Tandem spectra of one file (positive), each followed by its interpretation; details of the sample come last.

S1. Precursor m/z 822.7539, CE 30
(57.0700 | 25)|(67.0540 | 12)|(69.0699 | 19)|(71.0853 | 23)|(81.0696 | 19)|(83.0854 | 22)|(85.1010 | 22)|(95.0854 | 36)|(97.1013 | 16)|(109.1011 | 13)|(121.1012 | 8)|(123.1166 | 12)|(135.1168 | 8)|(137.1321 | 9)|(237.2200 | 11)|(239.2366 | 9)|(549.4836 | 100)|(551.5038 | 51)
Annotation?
Lipid: TG 48:1 (C51H96O6, [M+NH4]+). Retention time: 1559 s.

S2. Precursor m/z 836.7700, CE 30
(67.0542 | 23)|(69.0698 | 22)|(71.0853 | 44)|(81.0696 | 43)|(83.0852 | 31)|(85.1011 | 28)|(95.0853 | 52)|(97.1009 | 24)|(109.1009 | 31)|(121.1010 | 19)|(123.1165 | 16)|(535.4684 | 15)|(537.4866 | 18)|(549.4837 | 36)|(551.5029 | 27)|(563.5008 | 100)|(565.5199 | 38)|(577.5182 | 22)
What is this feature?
The ion is C52H102NO6+. Likely class: Glycerolipids. Retention time: 1560 s.

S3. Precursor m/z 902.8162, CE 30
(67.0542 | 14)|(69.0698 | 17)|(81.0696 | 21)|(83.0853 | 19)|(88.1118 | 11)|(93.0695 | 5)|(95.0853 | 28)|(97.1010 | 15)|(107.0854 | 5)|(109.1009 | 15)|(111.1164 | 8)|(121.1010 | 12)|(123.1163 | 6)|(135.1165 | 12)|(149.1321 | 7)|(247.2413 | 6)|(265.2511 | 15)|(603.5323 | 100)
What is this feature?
The ion is C57H108NO6+. Likely class: Glycerolipids. Retention time: 1561 s.

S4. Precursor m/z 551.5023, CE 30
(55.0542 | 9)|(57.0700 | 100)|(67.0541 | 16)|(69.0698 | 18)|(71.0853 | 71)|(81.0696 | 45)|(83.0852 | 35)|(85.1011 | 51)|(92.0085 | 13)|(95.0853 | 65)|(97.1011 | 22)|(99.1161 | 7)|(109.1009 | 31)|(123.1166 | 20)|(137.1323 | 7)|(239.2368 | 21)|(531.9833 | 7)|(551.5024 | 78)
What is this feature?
The ion is C35H67O4+. Likely class: Glycerolipids. Retention time: 1562 s.

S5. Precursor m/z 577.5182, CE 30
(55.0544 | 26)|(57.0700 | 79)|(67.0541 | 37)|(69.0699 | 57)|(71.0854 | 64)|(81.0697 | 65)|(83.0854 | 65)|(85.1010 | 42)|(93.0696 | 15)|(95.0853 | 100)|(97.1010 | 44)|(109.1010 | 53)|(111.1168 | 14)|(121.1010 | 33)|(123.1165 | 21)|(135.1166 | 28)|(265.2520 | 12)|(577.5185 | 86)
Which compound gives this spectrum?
The ion is C37H69O4+. Likely class: Glycerolipids. Retention time: 1564 s.

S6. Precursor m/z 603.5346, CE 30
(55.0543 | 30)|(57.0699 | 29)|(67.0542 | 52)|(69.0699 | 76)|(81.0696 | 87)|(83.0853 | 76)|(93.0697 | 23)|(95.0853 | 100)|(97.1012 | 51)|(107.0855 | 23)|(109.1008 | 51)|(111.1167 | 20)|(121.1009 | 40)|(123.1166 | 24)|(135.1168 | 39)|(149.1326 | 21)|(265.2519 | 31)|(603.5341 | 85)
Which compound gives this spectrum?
The ion is C39H71O4+. Likely class: Glycerolipids. Retention time: 1564 s.

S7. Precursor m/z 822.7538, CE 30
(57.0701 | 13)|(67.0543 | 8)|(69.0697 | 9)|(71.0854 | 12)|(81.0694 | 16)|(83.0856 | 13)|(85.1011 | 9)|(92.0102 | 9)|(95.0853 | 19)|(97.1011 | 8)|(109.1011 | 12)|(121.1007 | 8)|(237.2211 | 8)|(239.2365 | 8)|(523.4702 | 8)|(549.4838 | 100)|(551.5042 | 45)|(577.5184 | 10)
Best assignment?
[M+NH4]+ of TG 48:1, C51H96O6 (rule-based lipid annotation). Retention time: 1565 s.

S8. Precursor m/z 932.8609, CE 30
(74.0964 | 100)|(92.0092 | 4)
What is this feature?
The ion is C59H114NO6+. Likely class: Glycerolipids. Retention time: 1566 s.

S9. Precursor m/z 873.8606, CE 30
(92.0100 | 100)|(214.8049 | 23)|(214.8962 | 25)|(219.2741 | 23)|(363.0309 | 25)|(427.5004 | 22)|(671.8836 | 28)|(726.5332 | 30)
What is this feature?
Unknown. Retention time: 1566 s.

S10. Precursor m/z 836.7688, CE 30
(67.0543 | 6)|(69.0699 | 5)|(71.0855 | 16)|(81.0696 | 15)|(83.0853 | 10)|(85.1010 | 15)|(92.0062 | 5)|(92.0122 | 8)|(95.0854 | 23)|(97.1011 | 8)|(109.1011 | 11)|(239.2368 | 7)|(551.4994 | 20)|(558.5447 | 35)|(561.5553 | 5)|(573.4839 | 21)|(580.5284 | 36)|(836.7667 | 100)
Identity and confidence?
The ion is C52H102NO6+. Likely class: Glycerolipids. Retention time: 1567 s.

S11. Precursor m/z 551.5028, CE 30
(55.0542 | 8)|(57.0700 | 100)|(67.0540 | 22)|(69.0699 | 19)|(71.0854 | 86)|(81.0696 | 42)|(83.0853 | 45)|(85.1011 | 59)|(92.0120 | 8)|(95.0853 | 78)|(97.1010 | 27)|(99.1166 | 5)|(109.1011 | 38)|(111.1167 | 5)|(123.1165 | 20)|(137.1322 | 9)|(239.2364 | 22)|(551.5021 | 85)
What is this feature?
The ion is C35H67O4+. Likely class: Glycerolipids. Retention time: 1568 s.

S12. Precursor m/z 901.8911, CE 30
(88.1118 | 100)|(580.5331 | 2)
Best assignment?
No annotation. Retention time: 1569 s.

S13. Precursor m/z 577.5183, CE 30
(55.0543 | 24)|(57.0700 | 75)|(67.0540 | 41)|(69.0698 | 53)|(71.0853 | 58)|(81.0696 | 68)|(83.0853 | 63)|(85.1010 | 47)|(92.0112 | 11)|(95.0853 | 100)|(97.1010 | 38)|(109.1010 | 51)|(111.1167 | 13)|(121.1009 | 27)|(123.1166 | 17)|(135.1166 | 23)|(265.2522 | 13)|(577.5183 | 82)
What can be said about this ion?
The ion is C37H69O4+. Likely class: Glycerolipids. Retention time: 1571 s.

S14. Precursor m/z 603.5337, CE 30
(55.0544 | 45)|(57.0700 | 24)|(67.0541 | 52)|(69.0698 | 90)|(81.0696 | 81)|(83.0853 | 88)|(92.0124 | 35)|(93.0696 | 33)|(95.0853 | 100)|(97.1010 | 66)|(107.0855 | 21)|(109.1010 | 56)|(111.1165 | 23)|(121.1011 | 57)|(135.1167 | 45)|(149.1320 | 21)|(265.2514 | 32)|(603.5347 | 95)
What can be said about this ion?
The ion is C39H71O4+. Likely class: Glycerolipids. Retention time: 1571 s.

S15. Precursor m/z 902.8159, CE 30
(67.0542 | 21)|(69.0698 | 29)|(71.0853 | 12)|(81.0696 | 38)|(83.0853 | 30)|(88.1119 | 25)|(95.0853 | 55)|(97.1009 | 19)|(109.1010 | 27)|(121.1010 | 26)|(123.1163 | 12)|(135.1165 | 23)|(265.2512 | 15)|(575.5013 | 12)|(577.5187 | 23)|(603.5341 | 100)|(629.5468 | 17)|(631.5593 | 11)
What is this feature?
The ion is C57H108NO6+. Likely class: Glycerolipids. Retention time: 1574 s.

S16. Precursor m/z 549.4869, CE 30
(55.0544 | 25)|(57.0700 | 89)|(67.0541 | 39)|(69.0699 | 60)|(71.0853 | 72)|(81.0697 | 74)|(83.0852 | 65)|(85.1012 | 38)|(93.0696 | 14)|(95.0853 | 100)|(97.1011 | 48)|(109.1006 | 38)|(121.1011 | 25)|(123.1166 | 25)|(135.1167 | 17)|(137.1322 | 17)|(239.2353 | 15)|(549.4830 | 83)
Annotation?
The ion is best explained as C35H65O4+. Retention time: 1575 s.

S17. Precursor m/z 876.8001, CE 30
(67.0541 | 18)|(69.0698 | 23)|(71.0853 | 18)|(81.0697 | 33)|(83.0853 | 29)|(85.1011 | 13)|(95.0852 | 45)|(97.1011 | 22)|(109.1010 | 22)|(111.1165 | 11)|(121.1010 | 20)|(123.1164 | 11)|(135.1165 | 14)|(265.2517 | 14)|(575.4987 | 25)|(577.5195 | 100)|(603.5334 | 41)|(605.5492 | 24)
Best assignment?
[M+NH4]+ of TG 52:2, C55H102O6 (rule-based lipid annotation). Sum composition; the individual chains are not resolved. Retention time: 1575 s.

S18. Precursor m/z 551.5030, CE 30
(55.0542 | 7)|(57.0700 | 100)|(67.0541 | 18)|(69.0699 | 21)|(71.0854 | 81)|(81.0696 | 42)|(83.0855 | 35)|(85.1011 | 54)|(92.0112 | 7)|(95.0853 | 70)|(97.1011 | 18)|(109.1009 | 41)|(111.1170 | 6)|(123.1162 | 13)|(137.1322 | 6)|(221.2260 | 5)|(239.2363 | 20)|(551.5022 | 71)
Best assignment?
The ion is C35H67O4+. Likely class: Glycerolipids. Retention time: 1575 s.

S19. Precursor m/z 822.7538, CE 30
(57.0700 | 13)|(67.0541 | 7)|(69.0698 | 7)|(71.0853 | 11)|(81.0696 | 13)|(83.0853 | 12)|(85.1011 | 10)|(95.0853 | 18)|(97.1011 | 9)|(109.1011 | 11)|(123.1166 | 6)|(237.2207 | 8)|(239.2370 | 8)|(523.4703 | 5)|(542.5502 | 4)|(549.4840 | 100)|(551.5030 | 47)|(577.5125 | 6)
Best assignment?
Lipid: TG 48:1 (C51H96O6, [M+NH4]+). Retention time: 1575 s.

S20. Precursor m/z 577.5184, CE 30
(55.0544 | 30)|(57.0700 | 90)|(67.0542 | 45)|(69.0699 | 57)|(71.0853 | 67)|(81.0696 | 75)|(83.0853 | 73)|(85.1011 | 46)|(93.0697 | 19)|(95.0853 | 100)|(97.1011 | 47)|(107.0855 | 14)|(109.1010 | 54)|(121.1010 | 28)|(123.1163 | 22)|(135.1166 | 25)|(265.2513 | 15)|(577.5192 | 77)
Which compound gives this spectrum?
The ion is C37H69O4+. Likely class: Glycerolipids. Retention time: 1578 s.

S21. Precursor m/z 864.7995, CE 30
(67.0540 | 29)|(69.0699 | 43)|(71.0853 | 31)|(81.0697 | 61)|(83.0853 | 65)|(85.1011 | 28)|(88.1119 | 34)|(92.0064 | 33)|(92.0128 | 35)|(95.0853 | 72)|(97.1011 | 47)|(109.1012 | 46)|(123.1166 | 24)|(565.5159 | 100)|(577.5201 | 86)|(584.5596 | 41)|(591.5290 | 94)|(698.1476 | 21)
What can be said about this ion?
The ion is C54H106NO6+. Likely class: Glycerolipids. Retention time: 1579 s.

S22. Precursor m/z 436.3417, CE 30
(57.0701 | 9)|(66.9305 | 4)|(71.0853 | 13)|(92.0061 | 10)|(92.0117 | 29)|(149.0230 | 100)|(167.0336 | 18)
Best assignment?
C26H46NO4+; most likely C26H42O4 as [M+NH4]+. No structure assigned. Likely class: Benzene and substituted derivatives. Retention time: 1580 s.
Ranked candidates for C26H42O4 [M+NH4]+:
Dinonyl phthalate, CCCCCCCCCOC(=O)c1ccccc1C(=O)OCCCCCCCCC, p=11%
Octyl decyl phthalate, CCCCCCCCCCOC(=O)c1ccccc1C(=O)OCCCCCCCC, p=5%
1-O-heptyl 2-O-undecyl benzene-1,2-dicarboxylate, CCCCCCCCCCCOC(=O)c1ccccc1C(=O)OCCCCCCC, p=4%
bis(2-ethylheptyl) benzene-1,2-dicarboxylate, CCCCCC(CC)COC(=O)c1ccccc1C(=O)OCC(CC)CCCCC, p=3%
not listed, p=77%

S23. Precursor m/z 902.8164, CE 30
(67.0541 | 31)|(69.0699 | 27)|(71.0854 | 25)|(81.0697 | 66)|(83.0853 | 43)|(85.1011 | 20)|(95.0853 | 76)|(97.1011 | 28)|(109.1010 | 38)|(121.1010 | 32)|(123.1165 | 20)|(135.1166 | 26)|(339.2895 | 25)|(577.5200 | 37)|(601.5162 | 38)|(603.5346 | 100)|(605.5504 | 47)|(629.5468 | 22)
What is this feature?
C57H108NO6+; most likely C57H104O6 as [M+NH4]+. No structure assigned. Likely class: Glycerolipids. Retention time: 1581 s.

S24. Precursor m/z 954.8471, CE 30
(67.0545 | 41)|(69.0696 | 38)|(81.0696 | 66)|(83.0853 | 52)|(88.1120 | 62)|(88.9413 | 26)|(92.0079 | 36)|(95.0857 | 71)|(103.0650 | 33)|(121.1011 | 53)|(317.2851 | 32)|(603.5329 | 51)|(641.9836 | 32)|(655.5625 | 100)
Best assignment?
The ion is C61H112NO6+. Likely class: Glycerolipids. Retention time: 1581 s.

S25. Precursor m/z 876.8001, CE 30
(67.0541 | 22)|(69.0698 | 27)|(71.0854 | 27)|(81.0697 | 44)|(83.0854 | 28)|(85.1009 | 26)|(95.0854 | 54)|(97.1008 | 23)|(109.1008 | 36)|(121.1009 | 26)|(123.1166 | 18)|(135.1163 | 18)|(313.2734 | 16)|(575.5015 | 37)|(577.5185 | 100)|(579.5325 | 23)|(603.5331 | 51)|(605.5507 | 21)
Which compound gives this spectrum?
[M+NH4]+ of TG 52:2, C55H102O6 (rule-based lipid annotation). Retention time: 1582 s.

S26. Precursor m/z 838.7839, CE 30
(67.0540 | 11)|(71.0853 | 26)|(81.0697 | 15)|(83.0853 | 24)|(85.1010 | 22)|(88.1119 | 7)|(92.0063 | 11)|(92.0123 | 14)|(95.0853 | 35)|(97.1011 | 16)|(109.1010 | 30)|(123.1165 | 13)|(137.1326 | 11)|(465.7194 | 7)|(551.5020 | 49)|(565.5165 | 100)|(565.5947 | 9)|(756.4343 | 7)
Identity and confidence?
Lipid: TG 49:0 (C52H100O6, [M+NH4]+). Retention time: 1584 s.

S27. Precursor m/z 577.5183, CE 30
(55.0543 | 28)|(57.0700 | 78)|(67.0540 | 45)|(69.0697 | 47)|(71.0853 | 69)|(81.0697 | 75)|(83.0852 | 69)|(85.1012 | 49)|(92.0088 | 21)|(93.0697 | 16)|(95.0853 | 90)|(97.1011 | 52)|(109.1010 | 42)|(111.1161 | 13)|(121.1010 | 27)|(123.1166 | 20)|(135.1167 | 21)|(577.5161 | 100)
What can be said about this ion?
The ion is C37H69O4+. Likely class: Glycerolipids. Retention time: 1585 s.

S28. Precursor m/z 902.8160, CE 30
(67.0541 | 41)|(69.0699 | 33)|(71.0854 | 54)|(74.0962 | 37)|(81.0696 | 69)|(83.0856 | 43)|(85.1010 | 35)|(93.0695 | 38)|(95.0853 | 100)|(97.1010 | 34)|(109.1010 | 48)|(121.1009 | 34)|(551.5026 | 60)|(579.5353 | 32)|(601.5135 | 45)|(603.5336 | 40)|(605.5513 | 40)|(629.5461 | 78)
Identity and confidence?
The ion is C57H108NO6+. Likely class: Glycerolipids. Retention time: 1588 s.

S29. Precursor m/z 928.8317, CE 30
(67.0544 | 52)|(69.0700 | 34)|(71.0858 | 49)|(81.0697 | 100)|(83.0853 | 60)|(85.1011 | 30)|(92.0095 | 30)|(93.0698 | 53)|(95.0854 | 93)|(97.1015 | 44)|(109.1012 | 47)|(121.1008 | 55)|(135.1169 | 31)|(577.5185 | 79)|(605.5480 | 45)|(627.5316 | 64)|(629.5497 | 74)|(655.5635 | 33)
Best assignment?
The ion is C59H110NO6+. Likely class: Glycerolipids. Retention time: 1588 s.

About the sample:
Species: Mus musculus
Acquired on: Thermo Q Exactive Orbitrap
Preparation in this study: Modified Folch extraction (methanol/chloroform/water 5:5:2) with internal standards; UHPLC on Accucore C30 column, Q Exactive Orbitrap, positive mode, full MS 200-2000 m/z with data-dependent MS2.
Strain: 3T3-L1
Cobalamin: 500 nM
Dose: 100 uM
Treatment: iso-FA 16:0[D7] tracer
Genotype: Bckdha knockout
Time: 96 h
Material: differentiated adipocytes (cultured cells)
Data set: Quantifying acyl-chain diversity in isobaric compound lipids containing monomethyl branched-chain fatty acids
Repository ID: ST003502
